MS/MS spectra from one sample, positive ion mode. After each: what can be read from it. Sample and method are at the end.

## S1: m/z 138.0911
110.096 1000 <C7H12N+ (loss of CO)>
58.065 321 <C3H8N+ (loss of C5H4O)>
96.044 209 <C5H6NO+ (loss of C3H6)>
82.065 175 <C5H8N+ (loss of C3H4O)>
95.049 135 <C6H7O+ (loss of C2H5N)>
108.081 127 <C7H10N+ (loss of CH2O)>
138.091 121 <C8H12NO+ (precursor)>
95.073 118
121.039 95
68.049 86 <C4H6N+ (loss of C4H6O)>
69.034 72 <C4H5O+ (loss of C4H7N)>
81.070 48 <C6H9+ (loss of C2H3NO)>
94.065 45 <C6H8N+ (loss of C2H4O)>
67.054 43 <C5H7+ (loss of C3H5NO)>
93.070 40 <C7H9+ (loss of CH3NO)>
Assignment: Ion formula C8H12NO+; adduct and structure open. Eluted at 162 s.

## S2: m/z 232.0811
112.039 1000 <C5H6NO2+>
103.039 384 <C4H7O3+>
154.050 227 <C7H8NO3+ (loss of C2H6O3)>
126.055 192 <C6H8NO2+>
85.028 129 <C4H5O2+>
232.081 115 <C9H14NO6+ (precursor)>
68.049 96 <C4H6N+>
110.060 78 <C6H8NO+>
61.029 72 <C2H5O2+>
197.064 69
117.074 61
84.044 60 <C4H6NO+>
116.071 59 <C5H10NO2+>
170.081 57 <C8H12NO3+ (loss of CH2O3)>
196.060 53 <C9H10NO4+ (loss of 2 H2O)>
94.029 50 <C5H4NO+>
108.044 49 <C6H6NO+>
186.112 47
Assignment: Ion formula C9H14NO6+; adduct and structure open. Eluted at 165 s.

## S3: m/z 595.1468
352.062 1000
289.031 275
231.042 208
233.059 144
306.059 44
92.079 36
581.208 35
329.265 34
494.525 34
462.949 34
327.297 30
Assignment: Not annotated. Eluted at 163 s.

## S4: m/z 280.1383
262.128 1000 <C11H20NO6+ (loss of H2O)>
244.117 382 <C11H18NO5+ (loss of 2 H2O)>
216.123 297 <C10H18NO4+ (loss of CH2O2 + H2O)>
280.138 187 <C11H22NO7+ (precursor)>
118.086 152 <C5H12NO2+>
234.133 150 <C10H20NO5+ (loss of CH2O2)>
132.065 111 <C5H10NO3+>
130.086 94 <C6H12NO2+>
72.081 64 <C4H10N+>
130.050 37
85.028 33
198.112 33
Assignment: C11H22NO7+; most likely C11H21NO7 as [M+H]+. No structure assigned. Likely class: Carboxylic acids and derivatives. Eluted at 164 s.
Structure candidates for C11H21NO7 [M+H]+, most likely first: N-(1-Deoxy-1-fructosyl)valine, CC(C)C(NCC1(O)OC(CO)C(O)C1O)C(=O)O 15%; CC(C)C(NCC(=O)C(O)C(O)C(O)CO)C(=O)O 8%; N-(1-deoxy-fructopyranos-1-yl)-valine betaine, CC(C)C(NCC1(O)OCC(O)C(O)C1O)C(=O)O 7%; other 70%

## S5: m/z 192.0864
106.050 1000 <C3H8NO3+ (loss of C4H6O2)>
88.039 528 <C3H6NO2+>
60.045 449 <C2H6NO+>
87.044 278 <C4H7O2+>
192.086 152 <C7H14NO5+ (precursor)>
150.054 88
146.081 79 <C6H12NO3+ (loss of CH2O2)>
174.075 77 <C7H12NO4+ (loss of H2O)>
129.928 67
60.047 57
Assignment: C7H14NO5+; most likely C7H13NO5 as [M+H]+. No structure assigned. Eluted at 169 s.
Structure candidates for C7H13NO5 [M+H]+, most likely first: O=C(CCCO)NC(CO)C(=O)O (in silico) 13%; 2-amino-3-[(3R)-3-hydroxybutanoyl]oxypropanoic acid, CC(O)CC(=O)OCC(N)C(=O)O 5%; other 82%

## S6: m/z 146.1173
146.117 1000 <C7H16NO2+ (precursor)>
101.060 371 <C5H9O2+ (loss of C2H7N)>
86.096 246 <C5H12N+ (loss of C2H4O2)>
128.107 130 <C7H14NO+ (loss of H2O)>
55.054 95 <C4H7+ (loss of C3H9NO2)>
84.081 80 <C5H10N+ (loss of C2H6O2)>
104.070 67
87.044 60
83.049 57 <C5H7O+ (loss of C2H9NO)>
86.060 39
100.021 23
128.019 22
59.049 18 <C3H7O+ (loss of C4H9NO)>
128.071 16
60.056 16
128.082 14
Assignment: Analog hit: 5-aminopentanoate | NCCCCC(=O)O | [M+H]+ | delta +28.0313 | +C2H4. Ion C7H16NO2+, neutral C7H15NO2. The formula is firmer than the structure. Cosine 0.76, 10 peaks. Eluted at 161 s.

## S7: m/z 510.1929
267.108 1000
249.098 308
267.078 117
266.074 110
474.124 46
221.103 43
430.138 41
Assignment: Not annotated. Eluted at 160 s.

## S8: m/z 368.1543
204.086 1000 <C8H14NO5+>
126.055 565 <C6H8NO2+>
138.055 281 <C7H8NO2+>
168.065 222 <C8H10NO3+>
186.076 183 <C8H12NO4+>
75.044 180 <C3H7O2+>
222.097 130 <C8H16NO6+>
84.044 57 <C4H6NO+>
144.065 41 <C6H10NO3+>
284.095 34
Assignment: C14H26NO10+; most likely C14H25NO10 as [M+H]+. No structure assigned. Eluted at 161 s.
Structure candidates for C14H25NO10 [M+H]+, most likely first: CC(=O)NC1C(O)OC(CO)C(O)C1OC1OC(C)C(O)C(O)C1O 19%; alpha-Fucp-(1->4)-GlcpNAc, CC(=O)NC1C(O)OC(CO)C(OC2OC(C)C(O)C(O)C2O)C1O 7%; other 74%

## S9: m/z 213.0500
195.040 1000 <C8H7N2O4+ (loss of H2O)>
125.034 141 <C5H5N2O2+ (loss of C3H4O3)>
153.029 110 <C6H5N2O3+ (loss of C2H4O2)>
213.051 106 <C8H9N2O5+ (precursor)>
98.023 95 <C4H4NO2+>
124.039 63 <C6H6NO2+ (loss of C2H3NO3)>
171.040 33
167.045 32
Assignment: Ion formula C8H9N2O5+; adduct and structure open. Eluted at 157 s.
Structure candidates for C8H10N2O6 [M+H-H2O]+, most likely first: O=C(O)CC1NC(=O)C(CC(=O)O)NC1=O 16%; other 84%

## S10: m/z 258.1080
128.070 1000 <C6H10NO2+>
212.091 653
84.044 574 <C4H6NO+>
241.081 328 <C10H13N2O5+ (loss of NH3)>
130.050 265 <C5H8NO3+>
82.065 205 <C5H8N+>
85.028 179 <C4H5O2+>
129.066 140 <C5H9N2O2+>
223.071 121 <C10H11N2O4+ (loss of H2O + NH3)>
230.102 103
195.076 94 <C9H11N2O3+ (loss of CH5NO2)>
131.034 74 <C5H7O4+>
147.076 71 <C5H11N2O3+>
213.087 58 <C9H13N2O4+ (loss of CH3NO)>
240.096 43
Assignment: C10H16N3O5+; most likely C10H15N3O5 as [M+H]+. No structure assigned. Eluted at 168 s.

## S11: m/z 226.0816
112.050 1000 <C4H6N3O+>
190.061 145 <C9H8N3O2+ (loss of 2 H2O)>
209.055 115 <C9H9N2O4+ (loss of NH3)>
226.084 93 <C9H12N3O4+ (precursor)>
84.044 74 <C4H6NO+>
208.072 60 <C9H10N3O3+ (loss of H2O)>
180.077 50 <C8H10N3O2+ (loss of CH2O2)>
110.071 31
Assignment: Ion formula C9H12N3O4+; adduct and structure open. Eluted at 162 s.

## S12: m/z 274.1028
106.050 1000 <C3H8NO3+>
256.092 851 <C10H14N3O5+ (loss of H2O)>
154.050 631 <C7H8NO3+>
112.039 550 <C5H6NO2+>
232.081 441 <C9H14NO6+ (loss of CH2N2)>
88.039 423 <C3H6NO2+>
60.045 360 <C2H6NO+>
145.060 360 <C5H9N2O3+>
169.060 280 <C7H9N2O3+>
110.060 279 <C6H8NO+>
103.039 262 <C4H7O3+>
215.055 246 <C9H11O6+ (loss of CH5N3)>
170.081 244 <C8H12NO3+>
196.060 215 <C9H10NO4+ (loss of CH6N2O2)>
163.071 208 <C5H11N2O4+>
84.044 204 <C4H6NO+>
141.065 160 <C6H9N2O2+>
167.034 147 <C8H7O4+>
Assignment: C10H16N3O6+; most likely C10H15N3O6 as [M+H]+. No structure assigned. Eluted at 164 s.
Structure candidates for C10H15N3O6 [M+H]+, most likely first: O=C(CNC(=O)C1CCC(=O)N1)NC(CO)C(=O)O (in silico) 5%; C=CC(=O)NCC(=O)NCC(=O)NC(CO)C(=O)O 5%; other 90%

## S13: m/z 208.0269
126.055 1000 <C6H8NO2+ (loss of H2O3S)>
190.016 685 <C6H8NO4S+ (loss of H2O)>
208.027 382 <C6H10NO5S+ (precursor)>
98.060 201 <C5H8NO+>
Assignment: Ion formula C6H10NO5S+; adduct and structure open. Likely class: Organic sulfonic acids and derivatives. Possibly formed in the source. Eluted at 159 s.

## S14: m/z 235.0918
106.050 1000 <C3H8NO3+>
60.045 448 <C2H6NO+>
157.061 351 <C6H9N2O3+ (loss of C2H6O3)>
199.071 326 <C8H11N2O4+ (loss of 2 H2O)>
102.055 319 <C4H8NO2+>
130.050 288 <C5H8NO3+>
88.039 53 <C3H6NO2+>
175.071 41 <C6H11N2O4+ (loss of C2H4O2)>
112.039 37
217.082 36
Assignment: C8H15N2O6+; most likely C8H14N2O6 as [M+H]+. No structure assigned. Eluted at 160 s.
Structure candidates for C8H14N2O6 [M+H]+, most likely first: CC(=O)NC(CO)C(=O)NC(CO)C(=O)O (in silico) 13%; other 87%

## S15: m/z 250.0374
186.022 1000 <C7H8NO3S+ (loss of CH2O2 + H2O)>
204.032 509 <C7H10NO4S+ (loss of CH2O2)>
250.038 222 <C8H12NO6S+ (precursor)>
233.047 79
232.027 70 <C8H10NO5S+ (loss of H2O)>
158.027 69 <C6H8NO2S+ (loss of C2H4O4)>
126.055 67 <C6H8NO2+>
245.036 58
232.117 45
140.016 42 <C6H6NOS+>
128.034 42 <C5H6NO3+>
111.044 41 <C6H7O2+>
146.045 32
Assignment: C8H12NO6S+; most likely C8H11NO6S as [M+H]+. No structure assigned. Likely class: Carboxylic acids and derivatives. Eluted at 166 s.
Structure candidates for C8H11NO6S [M+H]+, most likely first: 2-(2-carboxyethyl)-1,3-thiazolidine-2,4-dicarboxylic acid, O=C(O)CCC1(C(=O)O)NC(C(=O)O)CS1 37%; other 63%

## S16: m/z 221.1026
221.103 1000 <C10H13N4O2+ (precursor)>
176.082 476 <C9H10N3O+ (loss of CH3NO)>
110.071 278 <C5H8N3+>
204.076 125 <C10H10N3O2+ (loss of NH3)>
84.044 30 <C4H6NO+>
Assignment: Ion formula C10H13N4O2+; adduct and structure open. Likely class: Carboxylic acids and derivatives. Eluted at 158 s.

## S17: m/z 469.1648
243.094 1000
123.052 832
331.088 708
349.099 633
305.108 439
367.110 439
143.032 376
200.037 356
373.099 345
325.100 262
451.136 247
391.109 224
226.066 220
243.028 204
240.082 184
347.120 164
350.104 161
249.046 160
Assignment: Unknown. Eluted at 163 s.

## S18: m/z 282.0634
115.039 1000 <C5H7O3+>
265.037 893 <C9H13O7S+ (loss of NH3)>
97.028 826 <C5H5O2+>
161.044 544 <C6H9O5+>
282.064 374 <C9H16NO7S+ (precursor)>
143.034 314 <C6H7O4+>
122.027 221 <C3H8NO2S+>
193.016 214 <C6H9O5S+ (loss of C3H7NO2)>
133.049 169 <C5H9O4+>
236.058 104 <C8H14NO5S+ (loss of CH2O2)>
147.011 93 <C5H7O3S+>
113.023 59 <C5H5O3+>
218.048 57 <C8H12NO4S+ (loss of CH2O2 + H2O)>
264.053 40
175.005 31
69.033 30
Assignment: C9H16NO7S+; most likely C9H15NO7S as [M+H]+. No structure assigned. Eluted at 160 s.

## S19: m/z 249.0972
249.097 1000 <C11H13N4O3+ (precursor)>
221.103 662 <C10H13N4O2+ (loss of CO)>
110.071 257 <C5H8N3+>
176.082 190 <C9H10N3O+ (loss of C2H3NO2)>
204.076 79 <C10H10N3O2+ (loss of CH3NO)>
166.061 66 <C7H8N3O2+ (loss of C4H5NO)>
231.087 42 <C11H11N4O2+ (loss of H2O)>
84.044 26
Assignment: Ion formula C11H13N4O3+; adduct and structure open. Eluted at 156 s.

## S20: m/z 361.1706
118.086 1000 <C5H12NO2+>
244.092 638 <C9H14N3O5+>
227.066 523 <C9H11N2O5+>
72.081 327 <C4H10N+>
199.071 151 <C8H11N2O4+>
226.082 142 <C9H12N3O4+>
133.060 122 <C4H9N2O3+>
84.044 101 <C4H6NO+>
209.055 85
181.061 67 <C8H9N2O3+>
343.124 40
Assignment: C14H25N4O7+; most likely C14H24N4O7 as [M+H]+. No structure assigned. Eluted at 160 s.

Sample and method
Organism: Homo sapiens
This injection: material: meconium; method: LC-MS/MS positive, data-dependent MS2 setting IE2
Title: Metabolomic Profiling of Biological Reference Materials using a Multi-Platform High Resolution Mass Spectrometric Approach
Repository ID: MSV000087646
